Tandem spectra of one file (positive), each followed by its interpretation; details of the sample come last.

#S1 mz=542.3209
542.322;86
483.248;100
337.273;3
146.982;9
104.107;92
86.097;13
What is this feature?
Likely formula C26H50NO7P ([M+Na]+, ion C26H50NNaO7P+). Class: Glycerophospholipids. (p = 0.99).
Assigned peaks: 542.322 = C26H50NNaO7P+ precursor | 483.248 = C23H41NaO7P+ (C3H9N lost) | 146.982 = C2H5NaO4P+ | 104.107 = C5H14NO+ | 86.097 = C5H12N+

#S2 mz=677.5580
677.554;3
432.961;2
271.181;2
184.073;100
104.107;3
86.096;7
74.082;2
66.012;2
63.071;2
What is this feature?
Lipid: SM 32:0;O2 (C37H77N2O6P, [M+H]+).
Assigned peaks: 677.554 = C37H78N2O6P+ precursor | 184.073 = C5H15NO4P+ | 86.096 = C5H12N+

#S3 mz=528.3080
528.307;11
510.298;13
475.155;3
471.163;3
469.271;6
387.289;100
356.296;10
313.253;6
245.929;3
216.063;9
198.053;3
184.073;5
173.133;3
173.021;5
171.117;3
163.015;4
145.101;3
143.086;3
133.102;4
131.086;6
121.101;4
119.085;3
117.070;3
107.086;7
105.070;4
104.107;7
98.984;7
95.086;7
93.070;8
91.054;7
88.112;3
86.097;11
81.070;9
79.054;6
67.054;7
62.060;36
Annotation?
Fragments are those of a lysophosphatidylethanolamine. Mass fits LPE 22:5, C27H46NO7P, as [M+H]+.
Assigned peaks: 528.307 = C27H47NO7P+ precursor | 510.298 = C27H45NO6P+ (H2O lost) | 469.271 = C25H42O6P+ (C2H5NO lost) | 387.289 = C25H39O3+ | 356.296 = C24H38NO+ | 313.253 = C22H33O+ | 216.063 = C5H15NO6P+ | 173.021 = C3H10O6P+ | 133.102 = C10H13+ | 131.086 = C10H11+ | 107.086 = C8H11+ | 105.070 = C8H9+ | 98.984 = H4O4P+ | 95.086 = C7H11+ | 93.070 = C7H9+ | 91.054 = C7H7+ | 81.070 = C6H9+ | 79.054 = C6H7+ | 67.054 = C5H7+ | 62.060 = C2H8NO+

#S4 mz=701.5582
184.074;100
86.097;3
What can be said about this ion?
Fragments are those of a sphingomyelin. Mass fits SM 34:2;O2, C39H77N2O6P, as [M+H]+. Sum composition; the individual chains are not resolved.
Assigned peaks: 184.074 = C5H15NO4P+

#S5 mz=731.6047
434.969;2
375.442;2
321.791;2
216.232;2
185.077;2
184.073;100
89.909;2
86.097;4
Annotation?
SM 36:1;O2, C41H83N2O6P, [M+H]+; sphingomyelin by its class-specific fragments.
Assigned peaks: 184.073 = C5H15NO4P+

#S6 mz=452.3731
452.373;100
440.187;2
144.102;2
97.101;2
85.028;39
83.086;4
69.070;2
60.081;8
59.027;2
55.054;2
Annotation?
Ion formula C27H50NO4+; adduct and structure open. Class: Fatty Acyls. (p = 1.00).
Assigned peaks: 452.373 = C27H50NO4+ precursor | 144.102 = C7H14NO2+ | 97.101 = C7H13+ | 85.028 = C4H5O2+ | 83.086 = C6H11+ | 69.070 = C5H9+ | 60.081 = C3H10N+ | 55.054 = C4H7+

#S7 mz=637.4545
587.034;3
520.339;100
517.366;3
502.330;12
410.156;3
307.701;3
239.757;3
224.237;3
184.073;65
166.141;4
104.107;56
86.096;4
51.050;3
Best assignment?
Lipid PC 24:1 (C32H62NO8P, [M+NH4]+); chains and positions are not fixed. (p = 0.98).
Assigned peaks: 520.339 = C26H51NO7P+ | 184.073 = C5H15NO4P+ | 104.107 = C5H14NO+ | 86.096 = C5H12N+

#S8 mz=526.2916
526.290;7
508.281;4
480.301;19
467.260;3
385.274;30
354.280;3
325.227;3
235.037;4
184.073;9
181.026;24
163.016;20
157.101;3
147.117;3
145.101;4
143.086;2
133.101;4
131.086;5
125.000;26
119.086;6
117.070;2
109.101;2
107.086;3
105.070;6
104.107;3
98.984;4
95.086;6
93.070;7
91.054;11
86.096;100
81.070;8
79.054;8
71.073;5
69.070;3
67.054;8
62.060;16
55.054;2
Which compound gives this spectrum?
Ion formula C27H45NO7P+; adduct and structure open. Class: Glycerophospholipids. (p = 0.96).
Assigned peaks: 526.290 = C27H45NO7P+ precursor | 385.274 = C25H37O3+ | 184.073 = C5H15NO4P+ | 181.026 = C5H10O5P+ | 163.016 = C5H8O4P+ | 131.086 = C10H11+ | 125.000 = C2H6O4P+ | 119.086 = C9H11+ | 105.070 = C8H9+ | 95.086 = C7H11+ | 93.070 = C7H9+ | 91.054 = C7H7+ | 86.096 = C5H12N+ | 81.070 = C6H9+ | 79.054 = C6H7+ | 67.054 = C5H7+ | 62.060 = C2H8NO+

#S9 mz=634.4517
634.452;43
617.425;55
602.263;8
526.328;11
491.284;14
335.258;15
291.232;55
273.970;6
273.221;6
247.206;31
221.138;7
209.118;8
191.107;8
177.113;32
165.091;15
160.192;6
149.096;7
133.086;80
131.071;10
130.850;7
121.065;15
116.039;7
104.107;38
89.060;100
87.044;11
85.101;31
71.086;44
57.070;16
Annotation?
Ion formula C33H64NO10+; adduct and structure open. (p = 1.00).
Assigned peaks: 634.452 = C33H64NO10+ precursor | 617.425 = C33H61O10+ (NH3 lost) | 491.284 = C24H43O10+ | 335.258 = C21H35O3+ | 291.232 = C19H31O2+ | 273.221 = C19H29O+ | 247.206 = C17H27O+ | 221.138 = C10H21O5+ | 209.118 = C12H17O3+ | 191.107 = C12H15O2+ | 177.113 = C8H17O4+ | 165.091 = C10H13O2+ | 149.096 = C10H13O+ | 133.086 = C6H13O3+ | 131.071 = C6H11O3+ | 121.065 = C8H9O+ | 89.060 = C4H9O2+ | 87.044 = C4H7O2+ | 85.101 = C6H13+ | 71.086 = C5H11+ | 57.070 = C4H9+

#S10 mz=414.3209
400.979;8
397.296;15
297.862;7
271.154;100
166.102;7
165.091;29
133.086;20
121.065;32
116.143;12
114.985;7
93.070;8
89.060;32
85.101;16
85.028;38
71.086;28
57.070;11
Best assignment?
Tentative composition C23H44NO5+. (p = 0.63).
Assigned peaks: 397.296 = C23H41O5+ (NH3 lost) | 271.154 = C14H23O5+ | 165.091 = C10H13O2+ | 121.065 = C8H9O+ | 93.070 = C7H9+ | 85.101 = C6H13+ | 85.028 = C4H5O2+ | 71.086 = C5H11+ | 57.070 = C4H9+

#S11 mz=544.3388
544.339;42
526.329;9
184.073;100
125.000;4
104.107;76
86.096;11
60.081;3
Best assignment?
[M+H]+ of LPC 20:4, C28H50NO7P (rule-based lipid annotation).
Assigned peaks: 544.339 = C28H51NO7P+ precursor | 526.329 = C28H49NO6P+ (H2O lost) | 184.073 = C5H15NO4P+ | 125.000 = C2H6O4P+ | 104.107 = C5H14NO+ | 86.096 = C5H12N+

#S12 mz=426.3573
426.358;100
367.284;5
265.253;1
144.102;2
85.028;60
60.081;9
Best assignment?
Ion formula C25H48NO4+; adduct and structure open. Class: Fatty Acyls. (p = 1.00).
Assigned peaks: 426.358 = C25H48NO4+ precursor | 367.284 = C22H39O4+ (C3H9N lost) | 85.028 = C4H5O2+ | 60.081 = C3H10N+

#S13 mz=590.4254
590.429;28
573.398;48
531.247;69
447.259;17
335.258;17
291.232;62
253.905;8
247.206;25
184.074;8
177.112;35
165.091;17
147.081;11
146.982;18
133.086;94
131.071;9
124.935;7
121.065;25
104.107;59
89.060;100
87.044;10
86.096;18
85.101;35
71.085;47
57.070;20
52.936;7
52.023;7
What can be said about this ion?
Ion formula C31H60NO9+; adduct and structure open. Class: Phenol ethers. (p = 1.00).
Assigned peaks: 590.429 = C31H60NO9+ precursor | 573.398 = C31H57O9+ (NH3 lost) | 447.259 = C22H39O9+ | 291.232 = C19H31O2+ | 247.206 = C17H27O+ | 165.091 = C10H13O2+ | 147.081 = C10H11O+ | 131.071 = C6H11O3+ | 121.065 = C8H9O+ | 87.044 = C4H7O2+ | 85.101 = C6H13+ | 71.085 = C5H11+ | 57.070 = C4H9+

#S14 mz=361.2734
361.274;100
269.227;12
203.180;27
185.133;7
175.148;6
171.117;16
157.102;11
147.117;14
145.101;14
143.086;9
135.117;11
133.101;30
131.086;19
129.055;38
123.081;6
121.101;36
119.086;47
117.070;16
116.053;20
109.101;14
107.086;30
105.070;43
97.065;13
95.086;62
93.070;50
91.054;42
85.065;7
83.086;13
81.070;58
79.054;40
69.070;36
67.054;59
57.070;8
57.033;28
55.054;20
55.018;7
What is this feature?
Ion formula C23H37O3+; adduct and structure open. (p = 1.00).
Assigned peaks: 361.274 = C23H37O3+ precursor | 269.227 = C20H29+ (C3H8O3 lost) | 203.180 = C15H23+ | 185.133 = C14H17+ | 175.148 = C13H19+ | 171.117 = C13H15+ | 157.102 = C12H13+ | 147.117 = C11H15+ | 145.101 = C11H13+ | 143.086 = C11H11+ | 135.117 = C10H15+ | 133.101 = C10H13+ | 131.086 = C10H11+ | 129.055 = C6H9O3+ | 123.081 = C8H11O+ | 121.101 = C9H13+ | 119.086 = C9H11+ | 117.070 = C9H9+ | 109.101 = C8H13+ | 107.086 = C8H11+ | 105.070 = C8H9+ | 97.065 = C6H9O+ | 95.086 = C7H11+ | 93.070 = C7H9+ | 91.054 = C7H7+ | 85.065 = C5H9O+ | 83.086 = C6H11+ | 81.070 = C6H9+ | 79.054 = C6H7+ | 69.070 = C5H9+ | 67.054 = C5H7+ | 57.070 = C4H9+ | 57.033 = C3H5O+ | 55.054 = C4H7+ | 55.018 = C3H3O+

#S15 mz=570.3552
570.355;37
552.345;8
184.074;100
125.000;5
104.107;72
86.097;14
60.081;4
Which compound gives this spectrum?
Fragments are those of a lysophosphatidylcholine. Mass fits LPC 22:5, C30H52NO7P, as [M+H]+.
Assigned peaks: 570.355 = C30H53NO7P+ precursor | 552.345 = C30H51NO6P+ (H2O lost) | 184.074 = C5H15NO4P+ | 125.000 = C2H6O4P+ | 104.107 = C5H14NO+ | 86.097 = C5H12N+

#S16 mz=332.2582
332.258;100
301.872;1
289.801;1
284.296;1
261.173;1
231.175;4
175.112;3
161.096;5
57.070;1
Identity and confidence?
Ion formula C21H34NO2+; adduct and structure open. (p = 0.97).
Assigned peaks: 332.258 = C21H34NO2+ precursor | 261.173 = C16H23NO2+• | 231.175 = C16H23O+ | 175.112 = C12H15O+ | 161.096 = C11H13O+ | 57.070 = C4H9+

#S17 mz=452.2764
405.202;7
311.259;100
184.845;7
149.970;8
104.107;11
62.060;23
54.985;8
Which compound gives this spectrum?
Fragments are those of a lysophosphatidylethanolamine. Mass fits LPE 16:1, C21H42NO7P, as [M+H]+.
Assigned peaks: 311.259 = C19H35O3+ | 62.060 = C2H8NO+

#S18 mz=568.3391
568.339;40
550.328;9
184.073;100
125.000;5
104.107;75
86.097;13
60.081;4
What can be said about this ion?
Fragments are those of a lysophosphatidylcholine. Mass fits LPC 22:6, C30H50NO7P, as [M+H]+.
Assigned peaks: 568.339 = C30H51NO7P+ precursor | 550.328 = C30H49NO6P+ (H2O lost) | 184.073 = C5H15NO4P+ | 125.000 = C2H6O4P+ | 104.107 = C5H14NO+ | 86.097 = C5H12N+ | 60.081 = C3H10N+
